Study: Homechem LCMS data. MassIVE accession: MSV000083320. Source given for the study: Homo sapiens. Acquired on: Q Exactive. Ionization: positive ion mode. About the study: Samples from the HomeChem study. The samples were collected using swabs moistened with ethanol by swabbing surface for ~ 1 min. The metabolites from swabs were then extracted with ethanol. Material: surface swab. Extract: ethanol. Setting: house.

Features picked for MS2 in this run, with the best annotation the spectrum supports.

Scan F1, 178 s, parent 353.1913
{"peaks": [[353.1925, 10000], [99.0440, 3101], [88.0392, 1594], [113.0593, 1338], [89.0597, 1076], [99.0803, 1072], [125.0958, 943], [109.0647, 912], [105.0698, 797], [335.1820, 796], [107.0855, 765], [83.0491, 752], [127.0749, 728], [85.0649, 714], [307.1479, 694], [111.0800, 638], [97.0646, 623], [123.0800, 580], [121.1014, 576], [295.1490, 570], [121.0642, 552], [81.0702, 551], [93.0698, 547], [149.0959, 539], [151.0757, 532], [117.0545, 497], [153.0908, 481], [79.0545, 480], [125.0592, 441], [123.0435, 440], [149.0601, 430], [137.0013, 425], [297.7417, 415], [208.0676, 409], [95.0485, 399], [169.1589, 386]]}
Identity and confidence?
C14H29N2O8+; most likely C14H25NO8 as [M+NH4]+. No structure assigned. Another ion of the same compound would help confirm this.
Annotated peaks: m/z 79.0545 C6H7+; m/z 81.0702 C6H9+; m/z 83.0491 C5H7O+; m/z 85.0649 C5H9O+; m/z 88.0392 C3H6NO2+; m/z 89.0597 C4H9O2+; m/z 93.0698 C7H9+; m/z 95.0485 C6H7O+; m/z 97.0646 C6H9O+; m/z 99.0440 C5H7O2+; m/z 99.0803 C6H11O+; m/z 105.0698 C8H9+; m/z 107.0855 C8H11+; m/z 109.0647 C7H9O+; m/z 111.0800 C7H11O+; m/z 113.0593 C6H9O2+; m/z 117.0545 C5H9O3+; m/z 121.0642 C8H9O+; m/z 121.1014 C9H13+; m/z 123.0435 C7H7O2+; m/z 123.0800 C8H11O+; m/z 125.0592 C7H9O2+; m/z 125.0958 C8H13O+; m/z 127.0749 C7H11O2+; m/z 149.0601 C9H9O2+; m/z 149.0959 C10H13O+; m/z 151.0757 C9H11O2+; m/z 153.0908 C9H13O2+; m/z 169.1589 C11H21O+; m/z 295.1490 C11H23N2O7+ (loss of C3H6O); m/z 335.1820 C14H27N2O7+ (loss of H2O); m/z 353.1925 precursor

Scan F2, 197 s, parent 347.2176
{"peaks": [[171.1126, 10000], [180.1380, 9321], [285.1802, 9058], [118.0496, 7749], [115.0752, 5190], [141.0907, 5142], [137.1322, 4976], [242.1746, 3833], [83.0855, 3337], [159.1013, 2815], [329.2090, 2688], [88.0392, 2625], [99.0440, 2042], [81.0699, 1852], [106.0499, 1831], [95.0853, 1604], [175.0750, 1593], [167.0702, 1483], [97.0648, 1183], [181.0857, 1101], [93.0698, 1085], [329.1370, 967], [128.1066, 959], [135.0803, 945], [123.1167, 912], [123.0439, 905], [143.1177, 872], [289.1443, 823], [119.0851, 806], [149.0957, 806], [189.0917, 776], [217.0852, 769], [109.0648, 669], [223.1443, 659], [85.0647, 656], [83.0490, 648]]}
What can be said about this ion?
Best ion formula, uncertain: C16H31N2O6+.
Annotated peaks: m/z 81.0699 C6H9+; m/z 83.0490 C5H7O+; m/z 83.0855 C6H11+; m/z 85.0647 C5H9O+; m/z 88.0392 C3H6NO2+; m/z 93.0698 C7H9+; m/z 95.0853 C7H11+; m/z 97.0648 C6H9O+; m/z 99.0440 C5H7O2+; m/z 106.0499 C3H8NO3+; m/z 109.0648 C7H9O+; m/z 115.0752 C6H11O2+; m/z 118.0496 C4H8NO3+; m/z 119.0851 C9H11+; m/z 123.0439 C7H7O2+; m/z 123.1167 C9H15+; m/z 128.1066 C7H14NO+; m/z 135.0803 C9H11O+; m/z 137.1322 C10H17+; m/z 141.0907 C8H13O2+; m/z 143.1177 C7H15N2O+; m/z 149.0957 C10H13O+; m/z 159.1013 C8H15O3+; m/z 167.0702 C9H11O3+; m/z 171.1126 C8H15N2O2+; m/z 175.0750 C11H11O2+; m/z 180.1380 C11H18NO+; m/z 181.0857 C10H13O3+; m/z 189.0917 C12H13O2+; m/z 242.1746 C13H24NO3+; m/z 285.1802 C14H25N2O4+ (loss of C2H6O2)
Ranked candidates for C16H30N2O6 [M+H]+: CC1(C)CC(NC(=O)OCCO)CC(C)(CNC(=O)OCCO)C1: 0.43; other: 0.57

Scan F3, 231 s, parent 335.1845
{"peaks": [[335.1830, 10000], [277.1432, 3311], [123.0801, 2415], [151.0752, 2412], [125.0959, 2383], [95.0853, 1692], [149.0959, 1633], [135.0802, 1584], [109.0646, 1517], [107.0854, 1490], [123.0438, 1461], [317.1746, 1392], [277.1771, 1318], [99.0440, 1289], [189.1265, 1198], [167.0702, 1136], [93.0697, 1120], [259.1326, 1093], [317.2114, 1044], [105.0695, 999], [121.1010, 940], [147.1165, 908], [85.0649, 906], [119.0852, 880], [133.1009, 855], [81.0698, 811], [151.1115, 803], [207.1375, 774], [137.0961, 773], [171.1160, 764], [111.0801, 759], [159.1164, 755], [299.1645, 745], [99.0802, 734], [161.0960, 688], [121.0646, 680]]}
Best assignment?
Formula only (level 4): ion C19H27O5+; adduct uncertain.
Annotated peaks: m/z 81.0698 C6H9+; m/z 85.0649 C5H9O+; m/z 93.0697 C7H9+; m/z 95.0853 C7H11+; m/z 99.0440 C5H7O2+; m/z 99.0802 C6H11O+; m/z 105.0695 C8H9+; m/z 107.0854 C8H11+; m/z 109.0646 C7H9O+; m/z 111.0801 C7H11O+; m/z 119.0852 C9H11+; m/z 121.0646 C8H9O+; m/z 121.1010 C9H13+; m/z 123.0438 C7H7O2+; m/z 123.0801 C8H11O+; m/z 125.0959 C8H13O+; m/z 133.1009 C10H13+; m/z 135.0802 C9H11O+; m/z 137.0961 C9H13O+; m/z 147.1165 C11H15+; m/z 149.0959 C10H13O+; m/z 151.0752 C9H11O2+; m/z 151.1115 C10H15O+; m/z 159.1164 C12H15+; m/z 161.0960 C11H13O+; m/z 167.0702 C9H11O3+; m/z 171.1160 C13H15+; m/z 189.1265 C13H17O+; m/z 207.1375 C13H19O2+; m/z 259.1326 C16H19O3+ (loss of C3H8O2); m/z 277.1432 C16H21O4+ (loss of C3H6O); m/z 299.1645 C19H23O3+ (loss of 2 H2O); m/z 317.1746 C19H25O4+ (loss of H2O); m/z 335.1830 precursor

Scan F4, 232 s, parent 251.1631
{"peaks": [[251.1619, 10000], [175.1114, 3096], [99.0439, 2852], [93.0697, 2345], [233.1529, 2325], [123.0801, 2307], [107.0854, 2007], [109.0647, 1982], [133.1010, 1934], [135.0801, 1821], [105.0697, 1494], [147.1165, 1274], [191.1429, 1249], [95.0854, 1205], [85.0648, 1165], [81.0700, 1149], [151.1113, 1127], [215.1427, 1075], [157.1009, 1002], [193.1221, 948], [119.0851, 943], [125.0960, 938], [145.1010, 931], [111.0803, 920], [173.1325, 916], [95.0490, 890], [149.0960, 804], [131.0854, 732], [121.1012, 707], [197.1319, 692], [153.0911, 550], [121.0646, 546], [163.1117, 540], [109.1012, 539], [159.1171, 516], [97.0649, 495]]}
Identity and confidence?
Unknown.

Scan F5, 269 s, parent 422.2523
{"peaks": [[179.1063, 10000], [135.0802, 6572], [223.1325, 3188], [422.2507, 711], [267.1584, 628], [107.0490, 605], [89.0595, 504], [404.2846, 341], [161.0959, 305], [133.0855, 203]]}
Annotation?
C23H36NO6+; most likely C23H32O6 as [M+NH4]+. No structure assigned. Likely class: Benzene and substituted derivatives.
Annotated peaks: m/z 107.0490 C7H7O+; m/z 135.0802 C9H11O+; m/z 179.1063 C11H15O2+; m/z 223.1325 C13H19O3+; m/z 267.1584 C15H23O4+; m/z 422.2507 precursor
Ranked candidates for C23H32O6 [M+NH4]+: CC(C)(c1ccc(OCCOCCO)cc1)c1ccc(OCCOCCO)cc1: 0.18; CC(C)(c1ccc(OCCO)cc1)c1ccc(OCCOCCOCCO)cc1 (in silico): 0.18; other: 0.64

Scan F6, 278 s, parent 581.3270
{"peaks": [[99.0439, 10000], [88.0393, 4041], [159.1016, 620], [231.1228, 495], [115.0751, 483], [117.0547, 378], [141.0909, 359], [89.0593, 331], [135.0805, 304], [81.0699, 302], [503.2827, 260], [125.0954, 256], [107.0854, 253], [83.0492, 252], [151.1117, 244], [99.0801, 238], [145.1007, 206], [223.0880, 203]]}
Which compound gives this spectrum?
Composition C26H49N2O12+; not identified further. Another ion of the same compound would help confirm this.
Annotated peaks: m/z 88.0393 C3H6NO2+; m/z 99.0439 C5H7O2+; m/z 115.0751 C6H11O2+; m/z 159.1016 C8H15O3+; m/z 231.1228 C11H19O5+

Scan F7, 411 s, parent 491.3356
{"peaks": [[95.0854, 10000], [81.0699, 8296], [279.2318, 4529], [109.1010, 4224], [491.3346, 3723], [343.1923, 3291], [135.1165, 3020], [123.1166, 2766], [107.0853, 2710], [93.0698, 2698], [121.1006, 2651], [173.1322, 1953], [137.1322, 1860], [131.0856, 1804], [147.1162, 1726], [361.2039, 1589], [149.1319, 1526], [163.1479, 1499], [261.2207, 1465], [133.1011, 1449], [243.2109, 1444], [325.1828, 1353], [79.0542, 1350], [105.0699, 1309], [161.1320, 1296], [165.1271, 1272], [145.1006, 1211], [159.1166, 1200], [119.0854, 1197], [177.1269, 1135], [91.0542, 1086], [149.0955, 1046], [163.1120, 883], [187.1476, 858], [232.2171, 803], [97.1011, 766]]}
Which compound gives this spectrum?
Level 4: C29H47O6+.
Annotated peaks: m/z 79.0542 C6H7+; m/z 81.0699 C6H9+; m/z 91.0542 C7H7+; m/z 93.0698 C7H9+; m/z 95.0854 C7H11+; m/z 97.1011 C7H13+; m/z 105.0699 C8H9+; m/z 107.0853 C8H11+; m/z 109.1010 C8H13+; m/z 119.0854 C9H11+; m/z 121.1006 C9H13+; m/z 123.1166 C9H15+; m/z 131.0856 C10H11+; m/z 133.1011 C10H13+; m/z 135.1165 C10H15+; m/z 137.1322 C10H17+; m/z 145.1006 C11H13+; m/z 147.1162 C11H15+; m/z 149.0955 C10H13O+; m/z 149.1319 C11H17+; m/z 159.1166 C12H15+; m/z 161.1320 C12H17+; m/z 163.1120 C11H15O+; m/z 163.1479 C12H19+; m/z 165.1271 C11H17O+; m/z 173.1322 C13H17+; m/z 177.1269 C12H17O+; m/z 187.1476 C14H19+; m/z 243.2109 C18H27+; m/z 261.2207 C18H29O+; m/z 279.2318 C18H31O2+; m/z 491.3346 precursor

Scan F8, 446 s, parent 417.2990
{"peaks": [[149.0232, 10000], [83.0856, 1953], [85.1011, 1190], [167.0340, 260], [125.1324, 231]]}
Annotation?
C26H41O4+; most likely C26H40O4 as [M+H]+. No structure assigned.
Annotated peaks: m/z 83.0856 C6H11+; m/z 85.1011 C6H13+; m/z 149.0232 C8H5O3+
Ranked candidates for C26H40O4 [M+H]+: CCCCCC=CCCOC(=O)c1ccccc1C(=O)OCCCCCCCCC (in silico): 0.13; other: 0.87
